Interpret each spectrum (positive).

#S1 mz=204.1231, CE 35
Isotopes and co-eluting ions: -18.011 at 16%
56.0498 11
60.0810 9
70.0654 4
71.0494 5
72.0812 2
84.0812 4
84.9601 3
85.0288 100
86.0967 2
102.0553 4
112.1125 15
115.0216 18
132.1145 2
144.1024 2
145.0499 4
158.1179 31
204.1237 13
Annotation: Main product ions: 158.1179 C8H16NO2+, 112.1125 C7H14N+, 85.0288 C4H5O2+. Composition C9H18NO4+; not identified further. Confidence 1.00. Retention time: 162 s.

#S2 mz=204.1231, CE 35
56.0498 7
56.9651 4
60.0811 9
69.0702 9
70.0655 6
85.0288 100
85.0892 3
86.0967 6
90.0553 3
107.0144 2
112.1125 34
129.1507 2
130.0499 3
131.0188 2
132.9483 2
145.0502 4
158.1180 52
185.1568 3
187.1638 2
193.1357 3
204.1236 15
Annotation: Fragment formulas: 158.1180 C8H16NO2+, 112.1125 C7H14N+, 85.0288 C4H5O2+, 69.0702 C5H9+, 60.0811 C3H10N+, 56.0498 C3H6N+. Composition C9H18NO4+; not identified further. Confidence 1.00. Retention time: 171 s.

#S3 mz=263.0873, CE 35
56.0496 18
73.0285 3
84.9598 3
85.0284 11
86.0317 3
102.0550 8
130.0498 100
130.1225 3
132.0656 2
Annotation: Main product ions: 130.0498 C5H8NO3+, 85.0284 C4H5O2+, 56.0496 C3H6N+. Ion C9H15N2O7+, likely [M+H]+ of C9H14N2O7; structure open. Confidence 0.95. Retention time: 154 s.
Chance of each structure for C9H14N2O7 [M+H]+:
  O=CN(CCN(CC(=O)O)CC(=O)O)CC(=O)O (in silico): 0.21
  none of these: 0.79

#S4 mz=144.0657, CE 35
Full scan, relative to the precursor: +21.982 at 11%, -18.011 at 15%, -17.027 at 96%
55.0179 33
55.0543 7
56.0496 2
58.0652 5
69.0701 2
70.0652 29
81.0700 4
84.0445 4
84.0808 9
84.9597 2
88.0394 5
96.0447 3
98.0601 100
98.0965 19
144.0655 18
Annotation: Fragment formulas: 98.0601 C5H8NO+, 70.0652 C4H8N+, 55.0179 C3H3O+. Composition C6H10NO3+; not identified further. Confidence 0.95. Retention time: 166 s.

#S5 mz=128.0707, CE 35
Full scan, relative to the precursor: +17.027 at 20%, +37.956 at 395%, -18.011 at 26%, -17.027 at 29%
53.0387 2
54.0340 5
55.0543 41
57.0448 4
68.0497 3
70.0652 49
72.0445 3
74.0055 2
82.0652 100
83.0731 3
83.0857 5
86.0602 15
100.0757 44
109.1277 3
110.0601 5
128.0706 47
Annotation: Fragment formulas: 82.0652 C5H8N+, 70.0652 C4H8N+. Composition C6H10NO2+; not identified further. Confidence 0.99. Retention time: 160 s.

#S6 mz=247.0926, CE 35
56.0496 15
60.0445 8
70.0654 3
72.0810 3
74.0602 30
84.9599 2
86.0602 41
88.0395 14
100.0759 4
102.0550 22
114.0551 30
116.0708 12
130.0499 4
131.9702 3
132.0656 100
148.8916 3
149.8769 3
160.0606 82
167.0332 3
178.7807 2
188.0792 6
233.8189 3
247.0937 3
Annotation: Main product ions: 160.0606 C6H10NO4+, 132.0656 C5H10NO3+, 86.0602 C4H8NO+. Composition C9H15N2O6+; not identified further. Class: Carboxylic acids and derivatives. Confidence 1.00. Retention time: 172 s.
Chance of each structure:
  O=C(O)CN(CO)CCN(CC(=O)O)CC(=O)O as [M+H-H2O]+: 0.17
  C=[N+](CCN(CC(=O)O)CC(=O)O)CC(=O)O as [M]+: 0.06
  none of these: 0.77

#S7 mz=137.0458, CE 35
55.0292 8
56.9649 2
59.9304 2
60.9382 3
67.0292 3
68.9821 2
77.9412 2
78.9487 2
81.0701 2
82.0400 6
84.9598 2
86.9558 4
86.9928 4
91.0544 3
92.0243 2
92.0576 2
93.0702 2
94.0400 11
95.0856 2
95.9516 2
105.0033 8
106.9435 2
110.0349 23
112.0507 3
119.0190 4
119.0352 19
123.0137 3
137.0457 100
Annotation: Fragment formulas: 119.0352 C5H3N4+, 110.0349 C4H4N3O+. Ion C5H5N4O+, likely [M+H]+ of C5H4N4O; structure open. Confidence 0.99. Retention time: 154 s.
Chance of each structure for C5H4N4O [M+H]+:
  Hypoxanthine, Oc1ncnc2nc[nH]c12: 0.26
  Allopurinol, Oc1ncnc2n[nH]cc12: 0.08
  1H-imidazo[1,5-a][1,3,5]triazin-2-one, O=c1ncn2cncc2[nH]1: 0.04
  8H-purin-2-ol, Oc1ncc2c(n1)=NCN=2: 0.03
  none of these: 0.59

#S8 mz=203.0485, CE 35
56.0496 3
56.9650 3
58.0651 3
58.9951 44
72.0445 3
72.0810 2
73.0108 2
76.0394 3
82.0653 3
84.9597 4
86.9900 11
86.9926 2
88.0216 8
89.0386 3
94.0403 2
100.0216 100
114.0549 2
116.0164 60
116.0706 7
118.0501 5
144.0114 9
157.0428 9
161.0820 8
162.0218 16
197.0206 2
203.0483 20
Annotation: Fragments: 116.0164 C4H6NOS+, 100.0216 C4H6NS+, 58.9951 C2H3S+. Ion C7H11N2O3S+, likely [M+H]+ of C7H10N2O3S; structure open. Class: Carboxylic acids and derivatives. Confidence 0.71. Retention time: 155 s.
Chance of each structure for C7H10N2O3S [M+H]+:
  CC1=NC(C(=O)NCC(=O)O)CS1 (in silico): 0.19
  none of these: 0.81

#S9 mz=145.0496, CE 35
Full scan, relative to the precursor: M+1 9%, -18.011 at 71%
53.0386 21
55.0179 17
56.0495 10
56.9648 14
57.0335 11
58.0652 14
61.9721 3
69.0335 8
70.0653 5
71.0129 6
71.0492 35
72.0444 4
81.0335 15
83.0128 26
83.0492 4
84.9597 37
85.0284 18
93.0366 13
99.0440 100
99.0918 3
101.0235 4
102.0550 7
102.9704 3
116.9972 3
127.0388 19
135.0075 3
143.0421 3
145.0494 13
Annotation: Composition C6H9O4+; not identified further. Possibly formed in the source. Confidence 1.00. Retention time: 168 s.

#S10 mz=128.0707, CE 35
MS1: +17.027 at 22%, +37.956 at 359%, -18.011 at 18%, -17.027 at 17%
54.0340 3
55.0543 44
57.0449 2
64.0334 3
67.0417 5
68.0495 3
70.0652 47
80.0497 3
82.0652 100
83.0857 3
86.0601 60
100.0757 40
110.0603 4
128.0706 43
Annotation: Assigned ions: 86.0601 C4H8NO+, 82.0652 C5H8N+, 70.0652 C4H8N+. Composition C6H10NO2+; not identified further. Confidence 0.99. Retention time: 157 s.

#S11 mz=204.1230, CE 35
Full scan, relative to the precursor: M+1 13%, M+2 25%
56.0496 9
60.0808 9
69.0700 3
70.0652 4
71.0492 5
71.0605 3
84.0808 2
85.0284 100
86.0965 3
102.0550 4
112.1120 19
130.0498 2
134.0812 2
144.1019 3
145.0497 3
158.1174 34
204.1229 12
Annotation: Assigned ions: 158.1174 C8H16NO2+, 112.1120 C7H14N+, 85.0284 C4H5O2+, 56.0496 C3H6N+. Composition C9H18NO4+; not identified further. Confidence 1.00. Retention time: 155 s.

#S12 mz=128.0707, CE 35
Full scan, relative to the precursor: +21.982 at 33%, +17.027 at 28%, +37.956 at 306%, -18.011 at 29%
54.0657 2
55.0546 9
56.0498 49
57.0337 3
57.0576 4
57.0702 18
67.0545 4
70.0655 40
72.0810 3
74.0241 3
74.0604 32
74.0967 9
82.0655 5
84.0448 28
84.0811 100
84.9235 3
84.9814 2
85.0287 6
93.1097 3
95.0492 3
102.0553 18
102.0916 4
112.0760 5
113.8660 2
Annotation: Main product ions: 84.0811 C5H10N+, 56.0498 C3H6N+. Composition C6H10NO2+; not identified further. Confidence 1.00. Retention time: 170 s.

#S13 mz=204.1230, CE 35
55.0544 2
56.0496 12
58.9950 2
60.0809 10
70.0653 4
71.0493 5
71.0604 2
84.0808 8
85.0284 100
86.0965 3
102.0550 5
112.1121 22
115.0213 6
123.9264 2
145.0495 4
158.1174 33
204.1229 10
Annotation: Composition C9H18NO4+; not identified further. Confidence 1.00. Retention time: 159 s.

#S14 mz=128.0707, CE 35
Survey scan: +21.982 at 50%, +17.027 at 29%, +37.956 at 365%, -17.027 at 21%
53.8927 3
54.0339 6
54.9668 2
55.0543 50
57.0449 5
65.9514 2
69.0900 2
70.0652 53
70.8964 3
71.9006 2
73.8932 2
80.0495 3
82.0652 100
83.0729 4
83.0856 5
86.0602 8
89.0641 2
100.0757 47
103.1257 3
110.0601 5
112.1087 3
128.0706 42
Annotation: Fragment formulas: 100.0757 C5H10NO+, 86.0602 C4H8NO+, 82.0652 C5H8N+, 70.0652 C4H8N+, 55.0543 C4H7+, 54.0339 C3H4N+. Composition C6H10NO2+; not identified further. Confidence 0.99. Retention time: 173 s.

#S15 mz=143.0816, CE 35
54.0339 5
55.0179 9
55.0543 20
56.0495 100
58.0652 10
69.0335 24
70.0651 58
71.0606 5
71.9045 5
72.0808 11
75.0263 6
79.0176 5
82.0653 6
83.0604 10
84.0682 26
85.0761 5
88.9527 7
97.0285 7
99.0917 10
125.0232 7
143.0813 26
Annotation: Main product ions: 70.0651 C4H8N+, 69.0335 C4H5O+, 56.0495 C3H6N+. Composition C6H11N2O2+; not identified further. Confidence 1.00. Retention time: 165 s.

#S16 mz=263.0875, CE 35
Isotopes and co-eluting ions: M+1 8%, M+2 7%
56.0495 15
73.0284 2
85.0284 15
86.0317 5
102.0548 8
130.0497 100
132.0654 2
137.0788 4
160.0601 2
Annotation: Assigned ions: 130.0497 C5H8NO3+, 56.0495 C3H6N+. Ion C9H15N2O7+, likely [M+H]+ of C9H14N2O7; structure open. Confidence 0.95. Retention time: 160 s.
Chance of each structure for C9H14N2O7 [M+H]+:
  O=CN(CCN(CC(=O)O)CC(=O)O)CC(=O)O (in silico): 0.21
  none of these: 0.79

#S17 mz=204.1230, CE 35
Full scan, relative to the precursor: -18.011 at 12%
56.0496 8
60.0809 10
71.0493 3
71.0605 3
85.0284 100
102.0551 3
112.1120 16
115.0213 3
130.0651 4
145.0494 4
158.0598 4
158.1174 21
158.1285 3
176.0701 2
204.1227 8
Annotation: Peaks explained: 158.1174 C8H16NO2+, 85.0284 C4H5O2+. Composition C9H18NO4+; not identified further. Confidence 1.00. Retention time: 165 s.

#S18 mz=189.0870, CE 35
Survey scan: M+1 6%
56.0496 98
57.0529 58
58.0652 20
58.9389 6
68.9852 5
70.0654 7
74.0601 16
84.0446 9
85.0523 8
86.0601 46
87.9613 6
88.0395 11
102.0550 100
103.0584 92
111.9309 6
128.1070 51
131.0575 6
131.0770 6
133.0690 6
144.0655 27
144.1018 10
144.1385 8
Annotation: Peaks explained: 144.0655 C6H10NO3+, 102.0550 C4H8NO2+, 86.0601 C4H8NO+, 56.0496 C3H6N+. Composition C7H13N2O4+; not identified further. Confidence 0.94. Retention time: 161 s.

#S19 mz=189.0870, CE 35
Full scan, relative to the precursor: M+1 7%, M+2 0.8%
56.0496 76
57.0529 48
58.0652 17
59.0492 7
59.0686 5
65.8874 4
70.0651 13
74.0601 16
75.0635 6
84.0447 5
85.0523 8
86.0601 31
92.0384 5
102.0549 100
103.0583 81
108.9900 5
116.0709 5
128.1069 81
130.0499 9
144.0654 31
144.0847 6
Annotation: Main product ions: 102.0549 C4H8NO2+, 56.0496 C3H6N+. Composition C7H13N2O4+; not identified further. Confidence 0.94. Retention time: 170 s.

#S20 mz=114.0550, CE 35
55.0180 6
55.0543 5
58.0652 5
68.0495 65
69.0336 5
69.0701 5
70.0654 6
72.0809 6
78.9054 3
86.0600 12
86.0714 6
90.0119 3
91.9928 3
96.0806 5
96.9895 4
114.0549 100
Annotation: Peaks explained: 86.0600 C4H8NO+, 70.0654 C4H8N+, 68.0495 C4H6N+, 55.0180 C3H3O+. Composition C5H8NO2+; not identified further. Confidence 1.00. Retention time: 158 s.
Chance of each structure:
  1-Pyrroline-5-carboxylic acid, O=C(O)C1CCC=N1 as [M+H]+: 0.34
  4-hydroxyproline, O=C(O)C1CC(O)CN1 as [M+H-H2O]+: 0.05
  Propargylglycine, C#CCC(N)C(=O)O as [M+H]+: 0.04
  Acetic acid, 2-(prop-2-ynylamino)-, C#CCNCC(=O)O as [M+H]+: 0.03
  none of these: 0.54

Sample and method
Instrument: Thermo Orbitrap ID-X tribrid
Study design: Plasma metabolomics of adult COVID-19 patients to find metabolite changes linked to disease severity (non-severe outpatients versus severe hospitalized patients).
Sample metadata: run type: pooled QC; material: Blood (plasma); chromatography: Reversed phase; Thermo Accucore C18 (100 2.1mm, 2.6um)
Data set: Metabolomics of COVID patients
